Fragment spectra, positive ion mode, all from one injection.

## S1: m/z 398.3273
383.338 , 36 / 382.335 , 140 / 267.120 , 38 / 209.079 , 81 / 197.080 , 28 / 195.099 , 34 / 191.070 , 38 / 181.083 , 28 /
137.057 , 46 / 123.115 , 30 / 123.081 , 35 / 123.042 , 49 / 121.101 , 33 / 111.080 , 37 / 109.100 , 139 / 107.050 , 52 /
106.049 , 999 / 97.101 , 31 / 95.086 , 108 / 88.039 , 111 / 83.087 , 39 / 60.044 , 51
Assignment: Ion formula C23H44NO4+; adduct and structure open. Likely class: Carboxylic acids and derivatives. tR 378 s.
Peaks: m/z 109.100 C8H13+; m/z 106.049 C3H8NO3+; m/z 88.039 C3H6NO2+; m/z 60.044 C2H6NO+

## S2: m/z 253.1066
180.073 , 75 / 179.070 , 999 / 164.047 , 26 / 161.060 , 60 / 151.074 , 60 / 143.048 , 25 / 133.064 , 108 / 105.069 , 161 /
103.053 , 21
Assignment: C13H17O5+; most likely C13H16O5 as [M+H]+. No structure assigned. tR 204 s.
Peaks: m/z 179.070 C10H11O3+ (loss of C3H6O2); m/z 161.060 C10H9O2+ (loss of C3H8O3); m/z 151.074 C9H11O2+ (loss of C4H6O3); m/z 133.064 C9H9O+ (loss of C4H8O4); m/z 105.069 C8H9+ (loss of C5H8O5)

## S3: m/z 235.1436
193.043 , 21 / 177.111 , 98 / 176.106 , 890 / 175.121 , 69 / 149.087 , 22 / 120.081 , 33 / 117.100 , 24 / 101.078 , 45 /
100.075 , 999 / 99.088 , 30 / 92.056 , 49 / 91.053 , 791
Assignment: C13H19N2O2+; most likely C13H18N2O2 as [M+H]+. No structure assigned. Likely class: Benzene and substituted derivatives. tR 162 s.
Peaks: m/z 176.106 C11H14NO+ (loss of C2H5NO); m/z 100.075 C5H10NO+ (loss of C8H9NO); m/z 91.053 C7H7+ (loss of C6H12N2O2)
Structure candidates for C13H18N2O2 [M+H]+, most likely first: CC(=O)NCCCNC(=O)Cc1ccccc1 (in silico), p=0.24; none of these, p=0.76

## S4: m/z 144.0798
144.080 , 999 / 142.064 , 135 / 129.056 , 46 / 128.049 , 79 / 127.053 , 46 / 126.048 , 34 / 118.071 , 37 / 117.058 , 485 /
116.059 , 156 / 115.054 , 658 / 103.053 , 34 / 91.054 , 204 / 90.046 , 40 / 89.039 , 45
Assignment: Ion formula C10H10N+; adduct and structure open. May be an in-source fragment. tR 187 s.
Peaks: m/z 144.080 C10H10N+ (precursor); m/z 128.049 C9H6N+ (loss of CH4); m/z 127.053 C10H7+ (loss of NH3); m/z 117.058 C8H7N+•; m/z 115.054 C9H7+ (loss of CH3N); m/z 103.053 C8H7+ (loss of C2H3N); m/z 91.054 C7H7+ (loss of C3H3N)

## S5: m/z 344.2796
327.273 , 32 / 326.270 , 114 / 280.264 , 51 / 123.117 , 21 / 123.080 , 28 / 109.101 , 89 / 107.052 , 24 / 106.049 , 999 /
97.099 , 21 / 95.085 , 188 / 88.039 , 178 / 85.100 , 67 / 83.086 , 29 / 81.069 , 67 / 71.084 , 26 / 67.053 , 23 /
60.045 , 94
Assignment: Putatively Ser-C16:0 (C19H37NO4, [M+H]+): CCCCCCCCCCCCCCCC(=O)NC(CO)C(=O)O Chain, branch and double-bond positions are not determined. tR 328 s.
Peaks: m/z 123.117 C9H15+; m/z 109.101 C8H13+; m/z 106.049 C3H8NO3+; m/z 95.085 C7H11+; m/z 88.039 C3H6NO2+; m/z 85.100 C6H13+; m/z 83.086 C6H11+; m/z 81.069 C6H9+

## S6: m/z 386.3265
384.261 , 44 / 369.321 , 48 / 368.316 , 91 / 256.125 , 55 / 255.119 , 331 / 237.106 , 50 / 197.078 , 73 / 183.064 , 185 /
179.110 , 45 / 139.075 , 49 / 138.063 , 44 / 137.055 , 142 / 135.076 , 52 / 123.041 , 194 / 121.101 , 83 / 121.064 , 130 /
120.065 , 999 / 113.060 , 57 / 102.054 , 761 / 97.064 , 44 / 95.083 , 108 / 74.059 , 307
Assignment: Ion formula C22H44NO4+; adduct and structure open. Likely class: Carboxylic acids and derivatives. tR 363 s.
Peaks: m/z 139.075 C8H11O2+; m/z 121.101 C9H13+; m/z 121.064 C8H9O+; m/z 120.065 C4H10NO3+; m/z 113.060 C6H9O2+; m/z 102.054 C4H8NO2+; m/z 97.064 C6H9O+; m/z 74.059 C3H8NO+

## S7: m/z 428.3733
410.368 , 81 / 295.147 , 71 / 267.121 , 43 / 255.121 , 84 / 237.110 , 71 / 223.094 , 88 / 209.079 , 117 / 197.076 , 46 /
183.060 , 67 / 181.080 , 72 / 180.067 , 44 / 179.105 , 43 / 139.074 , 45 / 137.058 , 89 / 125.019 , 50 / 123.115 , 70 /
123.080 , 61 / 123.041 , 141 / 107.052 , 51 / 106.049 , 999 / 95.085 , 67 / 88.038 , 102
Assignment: Ion formula C25H50NO4+; adduct and structure open. Likely class: Carboxylic acids and derivatives. tR 406 s.
Peaks: m/z 179.105 C11H15O2+; m/z 139.074 C8H11O2+; m/z 123.080 C8H11O+; m/z 106.049 C3H8NO3+; m/z 95.085 C7H11+; m/z 88.038 C3H6NO2+

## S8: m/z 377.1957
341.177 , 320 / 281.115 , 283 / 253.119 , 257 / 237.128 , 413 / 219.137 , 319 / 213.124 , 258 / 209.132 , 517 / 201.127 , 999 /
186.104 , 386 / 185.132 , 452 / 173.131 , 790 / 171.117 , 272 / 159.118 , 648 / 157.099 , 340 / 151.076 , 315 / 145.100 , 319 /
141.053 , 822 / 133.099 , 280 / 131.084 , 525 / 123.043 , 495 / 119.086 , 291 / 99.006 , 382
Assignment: Formula C21H28O6, ion [M+H]+. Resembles 8-hydroxy-2,7,7,11,15-pentamethyl-5,12,16-trioxapentacyclo[9.8.0.0,.0,.0,]nonadec-13(18)-ene-3,17-dione (CC1CC2=C(CC3C(C)(CCC4(O)C(C)(C)C5OC5C(=O)C34C)O2)C(=O)O1) but not peak for peak; possibly an isomer. tR 229 s.
Peaks: m/z 281.115 C18H17O3+ (loss of C3H12O3); m/z 219.137 C14H19O2+ (loss of C7H10O4); m/z 209.132 C16H17+ (loss of C5H12O6); m/z 201.127 C14H17O+ (loss of C7H12O5); m/z 185.132 C14H17+ (loss of C7H12O6); m/z 173.131 C13H17+; m/z 171.117 C13H15+; m/z 157.099 C12H13+; m/z 141.053 C7H9O3+; m/z 119.086 C9H11+; m/z 99.006 C4H3O3+

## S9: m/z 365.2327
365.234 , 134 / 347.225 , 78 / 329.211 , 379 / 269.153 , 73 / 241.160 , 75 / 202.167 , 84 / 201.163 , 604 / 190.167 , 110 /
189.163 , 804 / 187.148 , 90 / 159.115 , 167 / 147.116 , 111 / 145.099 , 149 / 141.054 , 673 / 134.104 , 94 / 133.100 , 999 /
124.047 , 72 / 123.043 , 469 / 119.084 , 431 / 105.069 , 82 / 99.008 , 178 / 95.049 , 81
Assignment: C21H33O5+; most likely C21H32O5 as [M+H]+. No structure assigned. tR 247 s.
Peaks: m/z 365.234 C21H33O5+ (precursor); m/z 269.153 C18H21O2+ (loss of C3H12O3); m/z 201.163 C15H21+ (loss of C6H12O5); m/z 189.163 C14H21+ (loss of C7H12O5); m/z 159.115 C12H15+; m/z 147.116 C11H15+; m/z 141.054 C7H9O3+; m/z 133.100 C10H13+; m/z 119.084 C9H11+; m/z 105.069 C8H9+; m/z 99.008 C4H3O3+; m/z 95.049 C6H7O+
Structure candidates for C21H32O5 [M+H]+, most likely first: Talarolutin B, CC1CC(=O)C2=C(O1)OC1(C)CCC3C(C)(C)C(O)CC(O)C3(C)C1C2, p=0.31; CC1CC(=O)C2=C(O1)OC1(C)C(O)CC3C(C)(C)C(O)CCC3(C)C1C2, p=0.20; none of these, p=0.49

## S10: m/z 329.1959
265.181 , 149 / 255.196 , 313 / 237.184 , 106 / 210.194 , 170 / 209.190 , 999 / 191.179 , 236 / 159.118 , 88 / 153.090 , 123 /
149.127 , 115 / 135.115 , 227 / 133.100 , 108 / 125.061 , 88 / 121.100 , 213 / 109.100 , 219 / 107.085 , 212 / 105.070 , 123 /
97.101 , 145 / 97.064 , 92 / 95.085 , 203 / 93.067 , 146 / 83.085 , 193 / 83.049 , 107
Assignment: CCCCCCCCCCC(C(=O)O)C1(C(=O)O)CCC(=O)O1 or a close isomer (C17H28O6, [M+H]+). tR 276 s.
Peaks: m/z 237.184 C15H25O2+ (loss of C2H4O4); m/z 209.190 C14H25O+ (loss of C3H4O5); m/z 191.179 C14H23+ (loss of C3H6O6); m/z 153.090 C9H13O2+ (loss of C8H16O4); m/z 133.100 C10H13+ (loss of C7H16O6); m/z 121.100 C9H13+; m/z 109.100 C8H13+; m/z 107.085 C8H11+; m/z 105.070 C8H9+; m/z 97.101 C7H13+; m/z 97.064 C6H9O+; m/z 95.085 C7H11+; m/z 83.085 C6H11+; m/z 83.049 C5H7O+
Structure candidates for C17H28O6 [M+H]+, most likely first: CCCCCCCCCCC(C(=O)O)C1(C(=O)O)CCC(=O)O1, p=0.90; none of these, p=0.10

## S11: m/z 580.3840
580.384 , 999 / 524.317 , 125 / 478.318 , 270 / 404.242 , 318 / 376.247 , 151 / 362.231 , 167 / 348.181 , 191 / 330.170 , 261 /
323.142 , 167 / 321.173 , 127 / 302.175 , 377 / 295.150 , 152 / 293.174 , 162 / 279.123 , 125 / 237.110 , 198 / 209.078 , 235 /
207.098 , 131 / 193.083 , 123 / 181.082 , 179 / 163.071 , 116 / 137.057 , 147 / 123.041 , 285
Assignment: Unassigned. tR 392 s.

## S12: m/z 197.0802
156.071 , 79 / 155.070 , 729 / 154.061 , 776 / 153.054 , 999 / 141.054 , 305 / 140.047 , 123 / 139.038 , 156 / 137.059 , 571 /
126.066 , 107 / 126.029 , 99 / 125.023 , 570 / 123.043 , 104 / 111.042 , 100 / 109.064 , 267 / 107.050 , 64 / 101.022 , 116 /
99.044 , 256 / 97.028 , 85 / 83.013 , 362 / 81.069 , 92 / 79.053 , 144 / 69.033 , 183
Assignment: C10H13O4+; most likely C10H12O4 as [M+H]+. No structure assigned. tR 151 s.
Peaks: m/z 155.070 C8H11O3+ (loss of C2H2O); m/z 154.061 C8H10O3+•; m/z 153.054 C8H9O3+ (loss of C2H4O); m/z 141.054 C7H9O3+ (loss of C3H4O); m/z 140.047 C7H8O3+•; m/z 139.038 C7H7O3+ (loss of C3H6O); m/z 125.023 C6H5O3+ (loss of C4H8O); m/z 109.064 C7H9O+ (loss of C3H4O3); m/z 101.022 C4H5O3+ (loss of C6H8O); m/z 99.044 C5H7O2+ (loss of C5H6O2); m/z 97.028 C5H5O2+ (loss of C5H8O2); m/z 83.013 C4H3O2+ (loss of C6H10O2); m/z 81.069 C6H9+ (loss of C4H4O4); m/z 79.053 C6H7+ (loss of C4H6O4); m/z 69.033 C4H5O+ (loss of C6H8O3)
Structure candidates for C10H12O4 [M+H]+, most likely first: CC(=O)C(C)c1cc(O)c(C)c(=O)o1 (in silico), p=0.12; none of these, p=0.88

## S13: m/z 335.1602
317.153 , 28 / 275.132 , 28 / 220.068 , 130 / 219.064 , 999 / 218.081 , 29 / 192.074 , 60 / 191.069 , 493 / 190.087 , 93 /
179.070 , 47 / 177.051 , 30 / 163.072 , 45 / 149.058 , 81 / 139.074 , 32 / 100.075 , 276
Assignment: Ion formula C17H23N2O5+; adduct and structure open. tR 161 s.
Peaks: m/z 219.064 C12H11O4+ (loss of C5H12N2O); m/z 191.069 C11H11O3+ (loss of C6H12N2O2); m/z 179.070 C10H11O3+ (loss of C7H12N2O2); m/z 100.075 C5H10NO+

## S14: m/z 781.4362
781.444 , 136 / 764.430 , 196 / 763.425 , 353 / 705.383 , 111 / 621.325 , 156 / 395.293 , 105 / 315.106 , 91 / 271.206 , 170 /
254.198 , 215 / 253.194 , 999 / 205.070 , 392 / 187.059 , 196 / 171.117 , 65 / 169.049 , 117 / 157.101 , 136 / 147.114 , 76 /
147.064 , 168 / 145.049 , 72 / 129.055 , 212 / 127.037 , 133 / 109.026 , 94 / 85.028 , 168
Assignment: C41H65O14+; most likely C41H64O14 as [M+H]+. No structure assigned. Likely class: Steroids and steroid derivatives. tR 249 s.
Peaks: m/z 764.430 C41H64O13+•; m/z 763.425 C41H63O13+ (loss of H2O); m/z 705.383 C38H57O12+ (loss of C3H8O2); m/z 621.325 C33H49O11+ (loss of C8H16O3); m/z 395.293 C27H39O2+; m/z 315.106 C14H19O8+; m/z 253.194 C19H25+; m/z 205.070 C8H13O6+; m/z 187.059 C8H11O5+; m/z 171.117 C13H15+; m/z 169.049 C8H9O4+; m/z 157.101 C12H13+; m/z 147.064 C6H11O4+; m/z 145.049 C6H9O4+; m/z 127.037 C6H7O3+; m/z 85.028 C4H5O2+

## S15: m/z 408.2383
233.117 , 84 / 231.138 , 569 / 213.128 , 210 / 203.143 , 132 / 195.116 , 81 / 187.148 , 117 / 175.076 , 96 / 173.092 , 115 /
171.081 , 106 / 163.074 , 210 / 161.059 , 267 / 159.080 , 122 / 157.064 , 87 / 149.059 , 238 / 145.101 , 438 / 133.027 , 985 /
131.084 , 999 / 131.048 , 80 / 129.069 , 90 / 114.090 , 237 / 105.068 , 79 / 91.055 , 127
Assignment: Ion formula C22H34NO6+; adduct and structure open. Likely class: Naphthofurans. tR 246 s.
Peaks: m/z 233.117 C14H17O3+ (loss of C8H17NO3); m/z 203.143 C14H19O+; m/z 195.116 C15H15+; m/z 163.074 C10H11O2+; m/z 161.059 C10H9O2+; m/z 159.080 C11H11O+; m/z 157.064 C11H9O+; m/z 149.059 C9H9O2+; m/z 145.101 C11H13+; m/z 133.027 C8H5O2+; m/z 131.084 C10H11+; m/z 131.048 C9H7O+; m/z 129.069 C10H9+

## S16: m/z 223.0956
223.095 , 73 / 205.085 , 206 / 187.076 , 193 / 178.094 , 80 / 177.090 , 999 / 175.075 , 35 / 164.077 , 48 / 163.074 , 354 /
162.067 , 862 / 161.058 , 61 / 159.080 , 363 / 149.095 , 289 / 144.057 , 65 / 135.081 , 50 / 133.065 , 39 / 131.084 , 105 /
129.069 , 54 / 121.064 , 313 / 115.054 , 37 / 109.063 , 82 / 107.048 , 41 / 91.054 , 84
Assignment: Ion formula C12H15O4+; adduct and structure open. tR 169 s.
Peaks: m/z 223.095 C12H15O4+ (precursor); m/z 205.085 C12H13O3+ (loss of H2O); m/z 177.090 C11H13O2+ (loss of CH2O2); m/z 163.074 C10H11O2+ (loss of C2H4O2); m/z 162.067 C10H10O2+•; m/z 161.058 C10H9O2+ (loss of C2H6O2); m/z 159.080 C11H11O+ (loss of CH2O2 + H2O); m/z 149.095 C10H13O+ (loss of C2H2O3); m/z 135.081 C9H11O+ (loss of C3H4O3); m/z 131.084 C10H11+ (loss of C2H4O4); m/z 129.069 C10H9+ (loss of C2H6O4); m/z 121.064 C8H9O+ (loss of C4H6O3); m/z 109.063 C7H9O+ (loss of C5H6O3); m/z 107.048 C7H7O+ (loss of C5H8O3); m/z 91.054 C7H7+ (loss of C5H8O4)

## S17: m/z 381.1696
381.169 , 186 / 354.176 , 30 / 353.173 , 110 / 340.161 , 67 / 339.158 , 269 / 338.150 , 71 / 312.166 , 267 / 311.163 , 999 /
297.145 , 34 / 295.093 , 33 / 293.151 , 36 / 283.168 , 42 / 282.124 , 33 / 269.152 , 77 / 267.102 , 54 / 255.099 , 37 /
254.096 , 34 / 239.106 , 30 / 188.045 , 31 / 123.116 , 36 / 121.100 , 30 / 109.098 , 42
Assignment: C23H25O5+; most likely C23H24O5 as [M+H]+. No structure assigned. tR 325 s.
Peaks: m/z 381.169 C23H25O5+ (precursor); m/z 353.173 C22H25O4+ (loss of CO); m/z 339.158 C21H23O4+ (loss of C2H2O); m/z 311.163 C20H23O3+ (loss of C3H2O2); m/z 283.168 C19H23O2+ (loss of C4H2O3); m/z 269.152 C18H21O2+ (loss of C5H4O3)
Structure candidates for C23H24O5 [M+H]+, most likely first: rotiorin, CCC(C)C=C(C)C=CC1=CC2=CC3=C(C(C)=O)C(=O)OC3(C)C(=O)C2=CO1, p=0.35; CCC(C)C=C(C)C=CC1=CC2=CC(=O)C3(C)OC(=O)C(C(C)=O)=C3C2=CO1, p=0.20; none of these, p=0.45

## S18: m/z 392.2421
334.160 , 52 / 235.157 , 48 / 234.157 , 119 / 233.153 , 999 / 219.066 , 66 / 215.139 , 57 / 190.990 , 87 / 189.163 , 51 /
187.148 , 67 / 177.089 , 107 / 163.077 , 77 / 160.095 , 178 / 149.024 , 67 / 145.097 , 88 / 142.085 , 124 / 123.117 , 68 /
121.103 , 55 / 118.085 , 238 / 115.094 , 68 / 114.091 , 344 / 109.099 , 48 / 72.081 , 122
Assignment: Level 3: C22H33NO5 | [M+H]+ | Berkedrimane A or isomer | CC(=O)NC(C(=O)OC1CCC(C)(C)C2CC=C3C(=O)OCC3C12C)C(C)C Ambiguous: Purpuride (CC(=O)NC(C(=O)OC1CCC(C)(C)C2CCC3=C(COC3=O)C12C)C(C)C) fits too. tR 259 s.
Peaks: m/z 233.153 C15H21O2+ (loss of C7H13NO3); m/z 189.163 C14H21+; m/z 187.148 C14H19+; m/z 177.089 C11H13O2+; m/z 160.095 C7H14NO3+; m/z 142.085 C7H12NO2+; m/z 123.117 C9H15+; m/z 118.085 C5H12NO2+; m/z 114.091 C6H12NO+; m/z 72.081 C4H10N+

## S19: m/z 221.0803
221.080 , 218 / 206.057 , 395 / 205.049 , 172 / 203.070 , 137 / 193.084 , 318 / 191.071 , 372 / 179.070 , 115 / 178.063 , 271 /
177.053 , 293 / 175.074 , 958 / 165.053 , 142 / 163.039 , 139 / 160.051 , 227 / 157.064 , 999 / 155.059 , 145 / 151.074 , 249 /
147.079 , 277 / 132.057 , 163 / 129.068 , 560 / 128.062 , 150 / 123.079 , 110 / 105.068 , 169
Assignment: C12H13O4+; most likely C12H12O4 as [M+H]+. No structure assigned. tR 223 s.
Peaks: m/z 221.080 C12H13O4+ (precursor); m/z 206.057 C11H10O4+•; m/z 205.049 C11H9O4+ (loss of CH4); m/z 193.084 C11H13O3+ (loss of CO); m/z 177.053 C10H9O3+ (loss of C2H4O); m/z 175.074 C11H11O2+ (loss of CH2O2); m/z 165.053 C9H9O3+ (loss of C3H4O); m/z 163.039 C9H7O3+ (loss of C3H6O); m/z 160.051 C10H8O2+•; m/z 157.064 C11H9O+ (loss of CH2O2 + H2O); m/z 151.074 C9H11O2+ (loss of C3H2O2); m/z 147.079 C10H11O+ (loss of C2H2O3); m/z 132.057 C9H8O+•; m/z 128.062 C10H8+•; m/z 123.079 C8H11O+ (loss of C4H2O3)

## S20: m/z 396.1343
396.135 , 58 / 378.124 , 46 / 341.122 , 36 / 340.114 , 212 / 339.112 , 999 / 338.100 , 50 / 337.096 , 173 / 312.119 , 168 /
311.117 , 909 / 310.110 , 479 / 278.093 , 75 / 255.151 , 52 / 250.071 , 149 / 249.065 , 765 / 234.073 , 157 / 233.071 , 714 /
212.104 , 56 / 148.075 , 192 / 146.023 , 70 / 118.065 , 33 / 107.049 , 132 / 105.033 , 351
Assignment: 6'-methyl-3-phenylspiro[oxirane-2,7'-quinazolino[3,2-a][1,4]benzodiazepine]-5',13'-dione, C24H17N3O3, [M+H]+, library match (level 2). SMILES CN1C(=O)c2ccccc2-n2c(nc3ccccc3c2=O)C12OC2c1ccccc1. tR 255 s.
Peaks: m/z 396.135 C24H18N3O3+ (precursor); m/z 339.112 C22H15N2O2+ (loss of C2H3NO); m/z 337.096 C22H13N2O2+ (loss of C2H5NO); m/z 311.117 C21H15N2O+ (loss of C3H3NO2); m/z 310.110 C21H14N2O+•; m/z 278.093 C21H12N+ (loss of C3H6N2O3); m/z 249.065 C15H9N2O2+ (loss of C9H9NO); m/z 233.071 C15H9N2O+ (loss of C9H9NO2); m/z 148.075 C9H10NO+; m/z 118.065 C8H8N+; m/z 107.049 C7H7O+; m/z 105.033 C7H5O+ benzoyl

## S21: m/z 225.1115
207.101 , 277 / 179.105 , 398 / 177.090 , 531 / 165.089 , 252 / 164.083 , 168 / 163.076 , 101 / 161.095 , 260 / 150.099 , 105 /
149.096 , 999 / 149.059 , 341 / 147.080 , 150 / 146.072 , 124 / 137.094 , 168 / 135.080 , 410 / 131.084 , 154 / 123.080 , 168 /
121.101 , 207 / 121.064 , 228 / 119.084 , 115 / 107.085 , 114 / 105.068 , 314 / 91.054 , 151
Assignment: C12H17O4+; most likely C12H16O4 as [M+H]+. No structure assigned. Likely class: Azaphilones. tR 148 s.
Peaks: m/z 207.101 C12H15O3+ (loss of H2O); m/z 179.105 C11H15O2+ (loss of CH2O2); m/z 177.090 C11H13O2+ (loss of CH4O2); m/z 165.089 C10H13O2+ (loss of C2H4O2); m/z 164.083 C10H12O2+•; m/z 161.095 C11H13O+ (loss of CH2O2 + H2O); m/z 149.096 C10H13O+ (loss of C2H4O3); m/z 149.059 C9H9O2+ (loss of C3H8O2); m/z 147.080 C10H11O+ (loss of C2H6O3); m/z 146.072 C10H10O+•; m/z 135.080 C9H11O+ (loss of C3H6O3); m/z 131.084 C10H11+ (loss of C2H6O4); m/z 123.080 C8H11O+ (loss of C4H6O3); m/z 121.101 C9H13+ (loss of C3H4O4); m/z 121.064 C8H9O+ (loss of C4H8O3); m/z 119.084 C9H11+ (loss of C3H6O4); m/z 107.085 C8H11+ (loss of C4H6O4); m/z 91.054 C7H7+ (loss of C5H10O4)

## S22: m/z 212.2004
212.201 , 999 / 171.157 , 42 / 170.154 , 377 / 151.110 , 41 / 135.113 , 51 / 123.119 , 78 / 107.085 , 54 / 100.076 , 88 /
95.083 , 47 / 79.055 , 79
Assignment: C13H26NO+; most likely C13H25NO as [M+H]+. No structure assigned. tR 263 s.
Peaks: m/z 212.201 C13H26NO+ (precursor); m/z 170.154 C10H20NO+ (loss of C3H6); m/z 107.085 C8H11+ (loss of C5H15NO); m/z 100.076 C5H10NO+ (loss of C8H16)
Structure candidates for C13H25NO [M+H]+, most likely first: N-Ethyl-4-menthane-3-carboxamide, CCNC(=O)C1CC(C)CCC1C(C)C, p=0.48; none of these, p=0.52

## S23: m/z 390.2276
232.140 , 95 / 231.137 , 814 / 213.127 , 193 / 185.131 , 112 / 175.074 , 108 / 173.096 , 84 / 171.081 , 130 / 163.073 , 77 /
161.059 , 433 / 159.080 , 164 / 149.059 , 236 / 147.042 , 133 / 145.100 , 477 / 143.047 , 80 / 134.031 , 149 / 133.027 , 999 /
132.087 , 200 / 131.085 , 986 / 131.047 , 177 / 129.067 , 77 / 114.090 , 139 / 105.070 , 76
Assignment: Ion formula C22H32NO5+; adduct and structure open. Likely class: Naphthofurans. tR 244 s.
Peaks: m/z 231.137 C15H19O2+ (loss of C7H13NO3); m/z 185.131 C14H17+; m/z 175.074 C11H11O2+; m/z 161.059 C10H9O2+; m/z 159.080 C11H11O+; m/z 149.059 C9H9O2+; m/z 145.100 C11H13+; m/z 133.027 C8H5O2+; m/z 131.085 C10H11+; m/z 114.090 C6H12NO+

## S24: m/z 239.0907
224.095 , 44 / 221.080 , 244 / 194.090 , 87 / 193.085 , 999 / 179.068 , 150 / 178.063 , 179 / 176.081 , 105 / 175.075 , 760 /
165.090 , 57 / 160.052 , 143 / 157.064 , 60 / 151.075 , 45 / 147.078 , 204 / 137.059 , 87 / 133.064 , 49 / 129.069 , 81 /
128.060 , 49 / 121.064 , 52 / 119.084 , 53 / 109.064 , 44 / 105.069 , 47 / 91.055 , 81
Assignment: C12H15O5+; most likely C12H14O5 as [M+H]+. No structure assigned. tR 202 s.
Peaks: m/z 221.080 C12H13O4+ (loss of H2O); m/z 193.085 C11H13O3+ (loss of CH2O2); m/z 179.068 C10H11O3+ (loss of C2H4O2); m/z 175.075 C11H11O2+ (loss of CH2O2 + H2O); m/z 165.090 C10H13O2+ (loss of C2H2O3); m/z 160.052 C10H8O2+•; m/z 157.064 C11H9O+ (loss of CH6O4); m/z 151.075 C9H11O2+ (loss of C3H4O3); m/z 133.064 C9H9O+ (loss of C3H6O4); m/z 129.069 C10H9+ (loss of C2H6O5); m/z 121.064 C8H9O+ (loss of C4H6O4); m/z 119.084 C9H11+ (loss of C3H4O5); m/z 109.064 C7H9O+ (loss of C5H6O4); m/z 105.069 C8H9+ (loss of C4H6O5); m/z 91.055 C7H7+ (loss of C5H8O5)

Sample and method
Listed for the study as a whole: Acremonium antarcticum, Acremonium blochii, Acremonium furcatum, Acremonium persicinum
Acquired on: impact HD
Preparation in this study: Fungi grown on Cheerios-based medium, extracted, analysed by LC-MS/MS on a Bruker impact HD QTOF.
Method: LC-MS/MS, Bruker impact HD
Medium: Cheerios-based medium
Dataset: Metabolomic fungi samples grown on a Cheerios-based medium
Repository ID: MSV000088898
